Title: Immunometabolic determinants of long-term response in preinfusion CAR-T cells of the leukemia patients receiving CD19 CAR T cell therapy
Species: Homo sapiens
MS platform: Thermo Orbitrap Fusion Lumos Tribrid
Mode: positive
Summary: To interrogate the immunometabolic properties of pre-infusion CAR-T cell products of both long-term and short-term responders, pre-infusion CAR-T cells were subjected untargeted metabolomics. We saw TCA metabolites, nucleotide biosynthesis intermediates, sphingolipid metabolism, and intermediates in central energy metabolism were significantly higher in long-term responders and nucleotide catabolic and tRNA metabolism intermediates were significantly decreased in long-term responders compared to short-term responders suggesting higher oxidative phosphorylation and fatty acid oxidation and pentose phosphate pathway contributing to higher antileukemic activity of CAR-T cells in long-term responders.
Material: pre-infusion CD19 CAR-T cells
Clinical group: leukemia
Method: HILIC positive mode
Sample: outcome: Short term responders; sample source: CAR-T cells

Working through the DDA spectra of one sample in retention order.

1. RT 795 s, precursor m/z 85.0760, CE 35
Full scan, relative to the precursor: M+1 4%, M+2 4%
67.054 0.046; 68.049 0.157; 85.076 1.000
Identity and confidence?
Ion formula C4H9N2+; adduct and structure open. Possibly formed in the source. Confidence 0.96.
Fragment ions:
68.049: C4H6N+ (loss of NH3)
85.076: precursor

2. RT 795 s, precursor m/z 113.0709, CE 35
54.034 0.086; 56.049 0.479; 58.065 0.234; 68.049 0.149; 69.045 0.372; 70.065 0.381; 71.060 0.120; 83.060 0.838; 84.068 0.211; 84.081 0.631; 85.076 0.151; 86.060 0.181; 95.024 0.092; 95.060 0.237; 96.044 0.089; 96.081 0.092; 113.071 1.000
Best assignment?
Ion formula C5H9N2O+; adduct and structure open. Confidence 0.99.
Chance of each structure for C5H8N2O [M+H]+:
morpholine-4-carbonitrile, N#CN1CCOCC1, p=0.05
OCCn1ccnc1, p=0.05
none of these, p=0.90
Fragment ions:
54.034: C3H4N+ (loss of C2H5NO)
56.049: C3H6N+ (loss of C2H3NO)
58.065: C3H8N+ (loss of C2HNO)
68.049: C4H6N+ (loss of CH3NO)
69.045: C3H5N2+ (loss of C2H4O)
70.065: C4H8N+ (loss of HNCO)
71.060: C3H7N2+ (loss of C2H2O)
83.060: C4H7N2+ (loss of CH2O)
85.076: C4H9N2+ (loss of CO)
86.060: C4H8NO+ (loss of HCN)
95.060: C5H7N2+ (loss of H2O)
96.044: C5H6NO+ (loss of NH3)
113.071: precursor

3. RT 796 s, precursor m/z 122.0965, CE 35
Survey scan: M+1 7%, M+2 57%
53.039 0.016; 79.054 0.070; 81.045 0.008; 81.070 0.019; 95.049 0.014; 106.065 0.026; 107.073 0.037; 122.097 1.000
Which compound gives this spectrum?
C8H12N+; most likely C8H11N as [M+H]+. No structure assigned. Confidence 0.99.
Chance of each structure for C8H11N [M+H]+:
2,4,6-Trimethylpyridine, Cc1cc(C)nc(C)c1, p=0.41
2,3,6-trimethylpyridine, Cc1ccc(C)c(C)n1, p=0.06
none of these, p=0.53
Fragment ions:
53.039: C4H5+ (loss of C4H7N)
79.054: C6H7+ (loss of C2H5N)
81.070: C6H9+ (loss of C2H3N)
106.065: C7H8N+ (loss of CH4)
107.073: C7H9N+•
122.097: precursor

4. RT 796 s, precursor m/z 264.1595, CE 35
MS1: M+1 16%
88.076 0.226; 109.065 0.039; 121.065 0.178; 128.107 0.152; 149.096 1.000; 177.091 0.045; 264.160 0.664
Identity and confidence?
Ion formula C15H22NO3+; adduct and structure open. Confidence 1.00.
Fragment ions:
88.076: C4H10NO+ (loss of C11H12O2)
121.065: C8H9O+ (loss of C7H13NO2)
128.107: C7H14NO+ (loss of C8H8O2)
149.096: C10H13O+ (loss of C5H9NO2)
177.091: C11H13O2+ (loss of C4H9NO)
264.160: precursor

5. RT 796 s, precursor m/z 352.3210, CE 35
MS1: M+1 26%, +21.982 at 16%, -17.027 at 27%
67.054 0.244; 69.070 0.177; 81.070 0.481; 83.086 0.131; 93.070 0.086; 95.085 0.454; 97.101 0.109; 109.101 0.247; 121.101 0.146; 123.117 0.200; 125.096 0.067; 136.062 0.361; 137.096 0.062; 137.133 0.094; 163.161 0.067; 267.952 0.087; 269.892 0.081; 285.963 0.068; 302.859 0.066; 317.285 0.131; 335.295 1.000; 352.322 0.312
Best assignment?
Ion formula C22H42NO2+; adduct and structure open. Confidence 1.00.
Fragment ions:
67.054: C5H7+
69.070: C5H9+
81.070: C6H9+
83.086: C6H11+
93.070: C7H9+
95.085: C7H11+
97.101: C7H13+
109.101: C8H13+
121.101: C9H13+
123.117: C9H15+
125.096: C8H13O+
137.096: C9H13O+
137.133: C10H17+
317.285: C22H37O+ (loss of H2O + NH3)
335.295: C22H39O2+ (loss of NH3)
352.322: precursor

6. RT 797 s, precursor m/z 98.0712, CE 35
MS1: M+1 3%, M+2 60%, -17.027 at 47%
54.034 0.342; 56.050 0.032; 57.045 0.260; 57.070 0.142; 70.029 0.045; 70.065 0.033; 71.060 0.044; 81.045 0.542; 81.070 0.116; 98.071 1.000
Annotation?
Ion formula C4H8N3+; adduct and structure open. Confidence 1.00.
Fragment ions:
54.034: C3H4N+ (loss of CH4N2)
56.050: C3H6N+ (loss of CH2N2)
57.045: C2H5N2+ (loss of C2H3N)
71.060: C3H7N2+ (loss of HCN)
81.045: C4H5N2+ (loss of NH3)
98.071: precursor

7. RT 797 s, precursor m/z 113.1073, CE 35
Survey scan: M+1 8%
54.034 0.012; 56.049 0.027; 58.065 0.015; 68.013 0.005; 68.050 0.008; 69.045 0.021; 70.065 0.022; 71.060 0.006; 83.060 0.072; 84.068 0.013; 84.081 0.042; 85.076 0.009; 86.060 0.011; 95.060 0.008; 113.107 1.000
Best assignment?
Ion formula C6H13N2+; adduct and structure open. Class: Diazinanes. Confidence 1.00.
Fragment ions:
54.034: C3H4N+ (loss of C3H9N)
56.049: C3H6N+ (loss of C3H7N)
58.065: C3H8N+ (loss of C3H5N)
68.050: C4H6N+ (loss of C2H7N)
69.045: C3H5N2+ (loss of C3H8)
70.065: C4H8N+ (loss of C2H5N)
71.060: C3H7N2+ (loss of C3H6)
83.060: C4H7N2+ (loss of C2H6)
84.081: C5H10N+ (loss of CH3N)
85.076: C4H9N2+ (loss of C2H4)
113.107: precursor

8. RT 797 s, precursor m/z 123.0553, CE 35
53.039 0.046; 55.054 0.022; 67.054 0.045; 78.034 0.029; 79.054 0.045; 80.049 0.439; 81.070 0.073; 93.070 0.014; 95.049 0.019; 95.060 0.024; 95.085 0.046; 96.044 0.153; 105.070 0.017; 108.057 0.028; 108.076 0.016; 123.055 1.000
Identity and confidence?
Level 3: C6H6N2O | [M+H]+ | Nicotinamide or isomer | NC(=O)c1cccnc1 Alternative with the same formula: Isonicotinamide (NC(=O)c1ccncc1).
Fragment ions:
53.039: C4H5+ (loss of C2H2N2O)
78.034: C5H4N+ (loss of CH3NO)
80.049: C5H6N+ (loss of HNCO)
96.044: C5H6NO+ (loss of HCN)
123.055: precursor
